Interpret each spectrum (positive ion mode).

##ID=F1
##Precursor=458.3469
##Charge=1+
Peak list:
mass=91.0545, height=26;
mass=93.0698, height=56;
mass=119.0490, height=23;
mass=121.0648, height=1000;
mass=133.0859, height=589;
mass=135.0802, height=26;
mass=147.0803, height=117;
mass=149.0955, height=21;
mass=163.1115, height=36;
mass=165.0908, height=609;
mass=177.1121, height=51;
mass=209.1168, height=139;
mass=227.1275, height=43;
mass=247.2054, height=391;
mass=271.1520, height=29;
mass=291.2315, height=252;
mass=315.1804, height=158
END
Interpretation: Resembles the [M+NH4]+ spectrum of MG 18:3 (m/z 370.2952); the precursor differs by +C4H8O2. (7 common, 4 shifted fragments) Formula C25H44O6, [M+NH4]+. The link is tentative. RT 889 s.
Fragment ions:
  315.1804 = C16H27O6+ (C9H21N lost)
  247.2054 = C17H27O+
  227.1275 = C12H19O4+
  209.1168 = C12H17O3+
  165.0908 = C10H13O2+
  147.0803 = C10H11O+
  121.0648 = C8H9O+
  93.0698 = C7H9+

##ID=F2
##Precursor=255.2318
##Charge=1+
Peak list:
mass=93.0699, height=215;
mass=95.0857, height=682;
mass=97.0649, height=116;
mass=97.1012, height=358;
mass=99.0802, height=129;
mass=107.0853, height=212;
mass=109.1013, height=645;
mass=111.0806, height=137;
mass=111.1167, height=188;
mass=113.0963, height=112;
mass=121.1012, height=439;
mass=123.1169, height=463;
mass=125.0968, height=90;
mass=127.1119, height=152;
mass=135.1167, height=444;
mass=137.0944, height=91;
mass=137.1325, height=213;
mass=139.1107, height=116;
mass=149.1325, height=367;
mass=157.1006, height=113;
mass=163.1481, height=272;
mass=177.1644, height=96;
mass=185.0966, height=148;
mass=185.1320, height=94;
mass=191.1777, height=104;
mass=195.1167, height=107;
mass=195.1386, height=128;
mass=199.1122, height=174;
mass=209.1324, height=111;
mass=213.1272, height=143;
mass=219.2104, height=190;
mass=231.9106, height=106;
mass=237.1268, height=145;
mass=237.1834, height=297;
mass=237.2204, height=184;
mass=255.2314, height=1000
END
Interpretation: Composition C16H31O2+; not identified further. RT 91 s.
Fragment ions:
  255.2314 = C16H31O2+ (precursor)
  237.2204 = C16H29O+ (H2O lost)
  219.2104 = C16H27+ (2 H2O lost)
  177.1644 = C13H21+ (C3H10O2 lost)
  139.1107 = C9H15O+ (C7H16O lost)
  137.1325 = C10H17+ (C6H14O2 lost)
  135.1167 = C10H15+ (C6H16O2 lost)
  127.1119 = C8H15O+ (C8H16O lost)
  125.0968 = C8H13O+ (C8H18O lost)
  123.1169 = C9H15+ (C7H16O2 lost)
  121.1012 = C9H13+ (C7H18O2 lost)
  113.0963 = C7H13O+ (C9H18O lost)
  111.1167 = C8H15+ (C8H16O2 lost)
  111.0806 = C7H11O+ (C9H20O lost)
  109.1013 = C8H13+ (C8H18O2 lost)
  107.0853 = C8H11+ (C8H20O2 lost)
  99.0802 = C6H11O+ (C10H20O lost)
  97.1012 = C7H13+ (C9H18O2 lost)
  97.0649 = C6H9O+ (C10H22O lost)
  95.0857 = C7H11+ (C9H20O2 lost)
  93.0699 = C7H9+ (C9H22O2 lost)

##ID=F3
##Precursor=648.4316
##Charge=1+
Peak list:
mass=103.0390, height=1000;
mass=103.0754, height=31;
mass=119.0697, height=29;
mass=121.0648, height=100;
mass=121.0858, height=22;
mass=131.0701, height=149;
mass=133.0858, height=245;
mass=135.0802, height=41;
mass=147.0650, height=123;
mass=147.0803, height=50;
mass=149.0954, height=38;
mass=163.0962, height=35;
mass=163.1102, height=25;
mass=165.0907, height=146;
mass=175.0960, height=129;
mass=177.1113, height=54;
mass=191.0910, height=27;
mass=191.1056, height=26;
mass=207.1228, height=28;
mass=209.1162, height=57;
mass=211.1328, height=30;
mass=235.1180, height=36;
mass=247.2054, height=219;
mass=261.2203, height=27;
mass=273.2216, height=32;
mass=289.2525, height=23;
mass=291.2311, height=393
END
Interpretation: Ion C33H62NO11+, likely [M+NH4]+ of C33H58O11; structure open. RT 520 s.
Candidates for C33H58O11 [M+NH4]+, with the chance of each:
  0.19 CCCCCCCCCc1ccc(OCCOCCOCCOCCOCCOCCOCCOCCOCC(=O)O)cc1 (in silico)
  0.05 CCC(C)CCC(CC)c1ccc(OCCOCCOCCOCCOCCOCCOCCOCCOCC(=O)O)cc1
  0.76 other
Fragment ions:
  291.2311 = C19H31O2+
  247.2054 = C17H27O+
  209.1162 = C12H17O3+
  177.1113 = C8H17O4+
  175.0960 = C8H15O4+
  165.0907 = C10H13O2+
  147.0803 = C10H11O+
  147.0650 = C6H11O4+
  135.0802 = C9H11O+
  133.0858 = C6H13O3+
  131.0701 = C6H11O3+
  121.0648 = C8H9O+
  103.0390 = C4H7O3+

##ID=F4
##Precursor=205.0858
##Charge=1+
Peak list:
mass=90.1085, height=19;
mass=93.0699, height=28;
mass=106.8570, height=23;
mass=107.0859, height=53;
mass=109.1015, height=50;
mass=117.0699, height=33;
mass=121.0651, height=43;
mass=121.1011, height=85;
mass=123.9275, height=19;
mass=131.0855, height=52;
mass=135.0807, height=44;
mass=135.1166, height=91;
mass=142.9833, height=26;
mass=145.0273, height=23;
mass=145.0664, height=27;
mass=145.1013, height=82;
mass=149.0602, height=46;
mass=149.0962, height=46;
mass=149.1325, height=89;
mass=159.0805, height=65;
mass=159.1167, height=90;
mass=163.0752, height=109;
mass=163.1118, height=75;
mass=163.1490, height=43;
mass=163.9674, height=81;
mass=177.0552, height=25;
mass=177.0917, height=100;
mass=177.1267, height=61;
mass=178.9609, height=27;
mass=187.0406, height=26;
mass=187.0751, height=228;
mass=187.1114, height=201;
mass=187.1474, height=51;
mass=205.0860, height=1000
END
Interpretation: Composition C12H13O3+; not identified further. RT 89 s.
Fragment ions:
  205.0860 = C12H13O3+ (precursor)
  187.0751 = C12H11O2+ (H2O lost)
  177.0917 = C11H13O2+ (CO lost)
  177.0552 = C10H9O3+ (C2H4 lost)
  163.0752 = C10H11O2+ (C2H2O lost)
  159.0805 = C11H11O+ (CH2O2 lost)
  149.0962 = C10H13O+ (C2O2 lost)
  149.0602 = C9H9O2+ (C3H4O lost)
  135.0807 = C9H11O+ (C3H2O2 lost)
  131.0855 = C10H11+ (C2H2O3 lost)
  121.1011 = C9H13+ (C3O3 lost)
  121.0651 = C8H9O+ (C4H4O2 lost)
  117.0699 = C9H9+ (C3H4O3 lost)
  107.0859 = C8H11+ (C4H2O3 lost)
  93.0699 = C7H9+ (C5H4O3 lost)

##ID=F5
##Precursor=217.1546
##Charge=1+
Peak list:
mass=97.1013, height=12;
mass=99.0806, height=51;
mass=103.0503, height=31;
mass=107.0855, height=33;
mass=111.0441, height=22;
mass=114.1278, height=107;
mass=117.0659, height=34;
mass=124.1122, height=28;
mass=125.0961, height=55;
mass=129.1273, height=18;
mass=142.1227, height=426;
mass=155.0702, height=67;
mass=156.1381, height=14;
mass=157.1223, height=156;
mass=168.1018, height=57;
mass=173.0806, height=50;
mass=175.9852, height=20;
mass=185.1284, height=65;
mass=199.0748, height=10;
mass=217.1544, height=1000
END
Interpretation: Ion formula probably C10H21N2O3+. RT 267 s.
Fragment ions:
  217.1544 = C10H21N2O3+ (precursor)
  185.1284 = C9H17N2O2+ (CH4O lost)
  168.1018 = C9H14NO2+ (CH7NO lost)
  157.1223 = C9H17O2+ (CH4N2O lost)
  142.1227 = C8H16NO+ (C2H5NO2 lost)
  129.1273 = C8H17O+ (C2H4N2O2 lost)
  125.0961 = C8H13O+ (C2H8N2O2 lost)
  124.1122 = C8H14N+ (C2H7NO3 lost)
  117.0659 = C4H9N2O2+ (C6H12O lost)
  114.1278 = C7H16N+ (C3H5NO3 lost)
  111.0441 = C6H7O2+ (C4H14N2O lost)
  107.0855 = C8H11+ (C2H10N2O3 lost)
  103.0503 = C3H7N2O2+ (C7H14O lost)
  99.0806 = C6H11O+ (C4H10N2O2 lost)

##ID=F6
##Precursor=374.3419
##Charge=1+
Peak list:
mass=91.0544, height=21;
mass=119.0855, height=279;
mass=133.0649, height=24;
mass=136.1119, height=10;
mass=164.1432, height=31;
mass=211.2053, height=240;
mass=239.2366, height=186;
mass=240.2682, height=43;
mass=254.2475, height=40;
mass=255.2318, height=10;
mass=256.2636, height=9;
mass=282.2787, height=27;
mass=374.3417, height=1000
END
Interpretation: Composition C25H44NO+; not identified further. RT 869 s.
Fragment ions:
  374.3417 = C25H44NO+ (precursor)
  282.2787 = C18H36NO+ (C7H8 lost)
  254.2475 = C16H32NO+ (C9H12 lost)
  240.2682 = C16H34N+ (C9H10O lost)
  239.2366 = C16H31O+ (C9H13N lost)
  211.2053 = C14H27O+ (C11H17N lost)
  164.1432 = C11H18N+
  133.0649 = C9H9O+
  119.0855 = C9H11+
  91.0544 = C7H7+

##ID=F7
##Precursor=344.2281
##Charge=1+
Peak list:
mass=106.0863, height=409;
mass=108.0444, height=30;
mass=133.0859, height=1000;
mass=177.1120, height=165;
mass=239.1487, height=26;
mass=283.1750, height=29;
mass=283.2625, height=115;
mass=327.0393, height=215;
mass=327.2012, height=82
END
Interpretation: Composition C14H34NO8+; not identified further. Class: Organooxygen compounds. RT 188 s.
Fragment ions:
  327.2012 = C14H31O8+ (NH3 lost)
  177.1120 = C8H17O4+ (C6H17NO4 lost)
  133.0859 = C6H13O3+

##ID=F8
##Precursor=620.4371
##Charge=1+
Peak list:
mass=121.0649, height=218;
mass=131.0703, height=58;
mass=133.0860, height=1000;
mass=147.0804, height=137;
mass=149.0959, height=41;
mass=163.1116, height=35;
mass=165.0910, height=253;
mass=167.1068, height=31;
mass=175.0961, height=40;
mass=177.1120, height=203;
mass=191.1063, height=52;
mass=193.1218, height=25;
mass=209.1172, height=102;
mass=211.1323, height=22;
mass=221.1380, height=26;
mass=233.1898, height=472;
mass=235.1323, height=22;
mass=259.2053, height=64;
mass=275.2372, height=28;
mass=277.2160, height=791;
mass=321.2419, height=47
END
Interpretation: Ion C32H62NO10+, likely [M+NH4]+ of C32H58O10; structure open. Class: Benzene and substituted derivatives. RT 752 s.
Candidates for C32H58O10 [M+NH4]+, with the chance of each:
  0.44 Igepal CA, CC(C)(C)CC(C)(C)c1ccc(OCCOCCOCCOCCOCCOCCOCCOCCOCCO)cc1
  0.14 CCCCCCCCc1ccc(OCCOCCOCCOCCOCCOCCOCCOCCOCCO)cc1
  0.42 other
Fragment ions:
  321.2419 = C20H33O3+
  277.2160 = C18H29O2+
  259.2053 = C18H27O+
  233.1898 = C16H25O+
  209.1172 = C12H17O3+
  191.1063 = C12H15O2+
  177.1120 = C8H17O4+
  175.0961 = C8H15O4+
  165.0910 = C10H13O2+
  149.0959 = C10H13O+
  147.0804 = C10H11O+
  133.0860 = C6H13O3+
  131.0703 = C6H11O3+
  121.0649 = C8H9O+

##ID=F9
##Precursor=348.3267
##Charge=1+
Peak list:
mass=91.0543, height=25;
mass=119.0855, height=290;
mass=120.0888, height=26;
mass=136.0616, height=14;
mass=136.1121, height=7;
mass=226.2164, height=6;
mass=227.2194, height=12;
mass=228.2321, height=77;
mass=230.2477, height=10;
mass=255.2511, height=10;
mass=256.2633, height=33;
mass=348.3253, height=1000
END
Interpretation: Composition C23H42NO+; not identified further. Class: Benzene and substituted derivatives. RT 460 s.
Fragment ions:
  348.3253 = C23H42NO+ (precursor)
  256.2633 = C16H34NO+ (C7H8 lost)
  228.2321 = C14H30NO+ (C9H12 lost)
  119.0855 = C9H11+
  91.0543 = C7H7+

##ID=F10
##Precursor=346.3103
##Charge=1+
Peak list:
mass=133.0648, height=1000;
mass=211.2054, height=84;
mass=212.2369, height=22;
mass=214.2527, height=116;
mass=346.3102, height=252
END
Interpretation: Composition C23H40NO+; not identified further. RT 733 s.
Fragment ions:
  346.3102 = C23H40NO+ (precursor)
  214.2527 = C14H32N+ (C9H8O lost)
  211.2054 = C14H27O+ (C9H13N lost)
  133.0648 = C9H9O+

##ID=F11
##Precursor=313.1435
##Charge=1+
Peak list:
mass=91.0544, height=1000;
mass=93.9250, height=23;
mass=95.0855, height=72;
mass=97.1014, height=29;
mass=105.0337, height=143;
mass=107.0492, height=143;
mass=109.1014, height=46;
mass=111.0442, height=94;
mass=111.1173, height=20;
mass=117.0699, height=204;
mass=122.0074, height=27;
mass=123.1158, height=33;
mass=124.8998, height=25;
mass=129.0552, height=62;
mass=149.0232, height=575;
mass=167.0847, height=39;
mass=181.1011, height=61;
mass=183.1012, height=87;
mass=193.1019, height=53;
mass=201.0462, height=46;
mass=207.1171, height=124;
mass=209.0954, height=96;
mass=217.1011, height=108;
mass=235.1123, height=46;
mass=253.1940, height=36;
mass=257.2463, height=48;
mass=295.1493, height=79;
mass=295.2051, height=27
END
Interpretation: Ion C19H21O4+, likely [M+H]+ of C19H20O4; structure open. Class: Benzene and substituted derivatives. RT 690 s.
Fragment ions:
  235.1123 = C17H15O+ (C2H6O3 lost)
  217.1011 = C17H13+ (C2H8O4 lost)
  209.0954 = C15H13O+ (C4H8O3 lost)
  207.1171 = C16H15+ (C3H6O4 lost)
  193.1019 = C15H13+ (C4H8O4 lost)
  183.1012 = C10H15O3+ (C9H6O lost)
  181.1011 = C14H13+ (C5H8O4 lost)
  149.0232 = C8H5O3+ (C11H16O lost)
  129.0552 = C6H9O3+ (C13H12O lost)
  117.0699 = C9H9+ (C10H12O4 lost)
  111.0442 = C6H7O2+
  109.1014 = C8H13+
  107.0492 = C7H7O+
  105.0337 = C7H5O+
  95.0855 = C7H11+
  91.0544 = C7H7+

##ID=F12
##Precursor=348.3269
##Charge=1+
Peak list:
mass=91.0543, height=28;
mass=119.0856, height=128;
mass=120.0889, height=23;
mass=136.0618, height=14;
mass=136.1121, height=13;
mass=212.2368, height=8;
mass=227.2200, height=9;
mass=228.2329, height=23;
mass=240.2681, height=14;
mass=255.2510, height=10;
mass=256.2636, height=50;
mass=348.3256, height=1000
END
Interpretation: Composition C23H42NO+; not identified further. RT 528 s.
Fragment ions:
  348.3256 = C23H42NO+ (precursor)
  256.2636 = C16H34NO+ (C7H8 lost)
  240.2681 = C16H34N+ (C7H8O lost)
  228.2329 = C14H30NO+ (C9H12 lost)
  212.2368 = C14H30N+ (C9H12O lost)
  136.1121 = C9H14N+
  119.0856 = C9H11+
  91.0543 = C7H7+

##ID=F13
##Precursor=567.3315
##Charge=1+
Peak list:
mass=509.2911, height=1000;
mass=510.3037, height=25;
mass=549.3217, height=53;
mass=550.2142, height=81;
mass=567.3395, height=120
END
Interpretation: Precursor ion composition C34H47O7+; no structure assigned. RT 666 s.
Fragment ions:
  549.3217 = C34H45O6+ (H2O lost)
  509.2911 = C31H41O6+ (C3H6O lost)

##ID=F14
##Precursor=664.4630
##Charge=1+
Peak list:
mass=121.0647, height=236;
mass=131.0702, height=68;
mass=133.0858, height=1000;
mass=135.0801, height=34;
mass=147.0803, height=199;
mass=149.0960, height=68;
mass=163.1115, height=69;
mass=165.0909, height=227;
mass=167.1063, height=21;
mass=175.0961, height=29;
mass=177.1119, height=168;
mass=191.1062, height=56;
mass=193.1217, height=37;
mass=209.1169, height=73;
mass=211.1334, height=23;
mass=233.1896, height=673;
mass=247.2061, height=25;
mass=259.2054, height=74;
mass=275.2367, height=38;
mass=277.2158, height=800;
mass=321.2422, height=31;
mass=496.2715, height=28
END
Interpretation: Ion C34H66NO11+, likely [M+NH4]+ of C34H62O11; structure open. RT 741 s.
Candidates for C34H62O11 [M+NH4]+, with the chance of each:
  0.47 Oxtoxynol-10, CC(C)(C)CC(C)(C)c1ccc(OCCOCCOCCOCCOCCOCCOCCOCCOCCOCCO)cc1
  0.09 CCCCCCCCc1ccc(OCCOCCOCCOCCOCCOCCOCCOCCOCCOCCO)cc1
  0.03 CCCCCC(C)(C)c1ccc(OCCOCCOCCOCCOCCOCCOCCOCCOCCOCCO)cc1
  0.41 other
Fragment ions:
  277.2158 = C18H29O2+
  259.2054 = C18H27O+
  233.1896 = C16H25O+
  209.1169 = C12H17O3+
  191.1062 = C12H15O2+
  177.1119 = C8H17O4+
  165.0909 = C10H13O2+
  163.1115 = C11H15O+
  149.0960 = C10H13O+
  147.0803 = C10H11O+
  133.0858 = C6H13O3+
  131.0702 = C6H11O3+
  121.0647 = C8H9O+

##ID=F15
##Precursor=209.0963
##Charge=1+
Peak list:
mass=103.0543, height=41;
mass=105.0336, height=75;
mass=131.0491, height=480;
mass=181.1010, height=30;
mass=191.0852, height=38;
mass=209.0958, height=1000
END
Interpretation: Ion C15H13O+, likely [M+H]+ of C15H12O; structure open. RT 587 s.
Candidates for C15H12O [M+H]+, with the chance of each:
  0.49 Chalcone, O=C(C=Cc1ccccc1)c1ccccc1
  0.51 other
Fragment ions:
  209.0958 = C15H13O+ (precursor)
  191.0852 = C15H11+ (H2O lost)
  181.1010 = C14H13+ (CO lost)
  131.0491 = C9H7O+ (C6H6 lost)
  105.0336 = C7H5O+ (C8H8 lost)
  103.0543 = C8H7+ (C7H6O lost)

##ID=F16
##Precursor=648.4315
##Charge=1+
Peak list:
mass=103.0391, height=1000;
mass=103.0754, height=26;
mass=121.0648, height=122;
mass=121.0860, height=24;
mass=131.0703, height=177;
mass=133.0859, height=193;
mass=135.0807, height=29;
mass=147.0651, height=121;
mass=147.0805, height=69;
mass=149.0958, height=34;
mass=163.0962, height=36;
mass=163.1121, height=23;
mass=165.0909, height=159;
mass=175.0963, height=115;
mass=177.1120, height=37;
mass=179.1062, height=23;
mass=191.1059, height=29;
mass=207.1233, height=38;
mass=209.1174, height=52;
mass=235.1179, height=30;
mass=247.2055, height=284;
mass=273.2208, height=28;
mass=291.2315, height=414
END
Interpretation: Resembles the [M+NH4]+ spectrum of Nonoxynol-9 (CCCCCCCCCc1ccc(OCCOCCOCCOCCOCCOCCOCCOCCOCCO)cc1, m/z 634.4525); the precursor differs by +O -H2. 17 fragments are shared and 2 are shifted. Formula C33H58O11, [M+NH4]+. Treat the relationship as a lead only. RT 595 s.
Fragment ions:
  291.2315 = C19H31O2+
  273.2208 = C19H29O+
  247.2055 = C17H27O+
  235.1179 = C10H19O6+
  209.1174 = C12H17O3+
  191.1059 = C12H15O2+
  177.1120 = C8H17O4+
  175.0963 = C8H15O4+
  165.0909 = C10H13O2+
  163.1121 = C11H15O+
  149.0958 = C10H13O+
  147.0805 = C10H11O+
  147.0651 = C6H11O4+
  135.0807 = C9H11O+
  133.0859 = C6H13O3+
  131.0703 = C6H11O3+
  121.0648 = C8H9O+
  103.0391 = C4H7O3+

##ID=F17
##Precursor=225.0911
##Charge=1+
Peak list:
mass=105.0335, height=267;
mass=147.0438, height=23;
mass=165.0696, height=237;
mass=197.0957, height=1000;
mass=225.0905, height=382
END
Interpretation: Composition C15H13O2+; not identified further. RT 483 s.
Fragment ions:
  225.0905 = C15H13O2+ (precursor)
  197.0957 = C14H13O+ (CO lost)
  165.0696 = C13H9+ (C2H4O2 lost)
  105.0335 = C7H5O+ (C8H8O lost)

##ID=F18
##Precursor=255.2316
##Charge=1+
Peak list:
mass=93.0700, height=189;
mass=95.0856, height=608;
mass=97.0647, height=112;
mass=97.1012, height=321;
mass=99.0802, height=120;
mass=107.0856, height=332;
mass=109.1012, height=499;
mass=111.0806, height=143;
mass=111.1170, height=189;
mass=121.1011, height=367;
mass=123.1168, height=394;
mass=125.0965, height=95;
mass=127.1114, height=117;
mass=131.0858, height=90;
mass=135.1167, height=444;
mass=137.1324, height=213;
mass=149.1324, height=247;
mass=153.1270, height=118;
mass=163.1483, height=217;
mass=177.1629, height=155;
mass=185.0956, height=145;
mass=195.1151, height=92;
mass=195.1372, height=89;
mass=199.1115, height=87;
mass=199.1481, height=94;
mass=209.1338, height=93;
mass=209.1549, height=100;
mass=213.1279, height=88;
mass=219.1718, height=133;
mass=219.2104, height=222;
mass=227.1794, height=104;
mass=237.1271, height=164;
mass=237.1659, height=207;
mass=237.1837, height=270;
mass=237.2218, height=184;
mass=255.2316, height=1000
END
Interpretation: Composition C16H31O2+; not identified further. RT 28 s.
Fragment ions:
  255.2316 = C16H31O2+ (precursor)
  237.2218 = C16H29O+ (H2O lost)
  219.2104 = C16H27+ (2 H2O lost)
  177.1629 = C13H21+ (C3H10O2 lost)
  153.1270 = C10H17O+ (C6H14O lost)
  137.1324 = C10H17+ (C6H14O2 lost)
  135.1167 = C10H15+ (C6H16O2 lost)
  127.1114 = C8H15O+ (C8H16O lost)
  125.0965 = C8H13O+ (C8H18O lost)
  123.1168 = C9H15+ (C7H16O2 lost)
  121.1011 = C9H13+ (C7H18O2 lost)
  111.1170 = C8H15+ (C8H16O2 lost)
  111.0806 = C7H11O+ (C9H20O lost)
  109.1012 = C8H13+ (C8H18O2 lost)
  107.0856 = C8H11+ (C8H20O2 lost)
  99.0802 = C6H11O+ (C10H20O lost)
  97.1012 = C7H13+ (C9H18O2 lost)
  97.0647 = C6H9O+ (C10H22O lost)
  95.0856 = C7H11+ (C9H20O2 lost)
  93.0700 = C7H9+ (C9H22O2 lost)

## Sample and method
Sample origin: Homo sapiens
Mass spectrometer: LTQ Orbitrap Velos
Extract: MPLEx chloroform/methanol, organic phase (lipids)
Strain: Calu-3
Treatment: pandemic H1N1 influenza virus (Cal04)
Method: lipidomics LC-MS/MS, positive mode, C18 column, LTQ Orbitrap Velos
Material: cultured lung cells, lipid extract
Time: 0 h
Study: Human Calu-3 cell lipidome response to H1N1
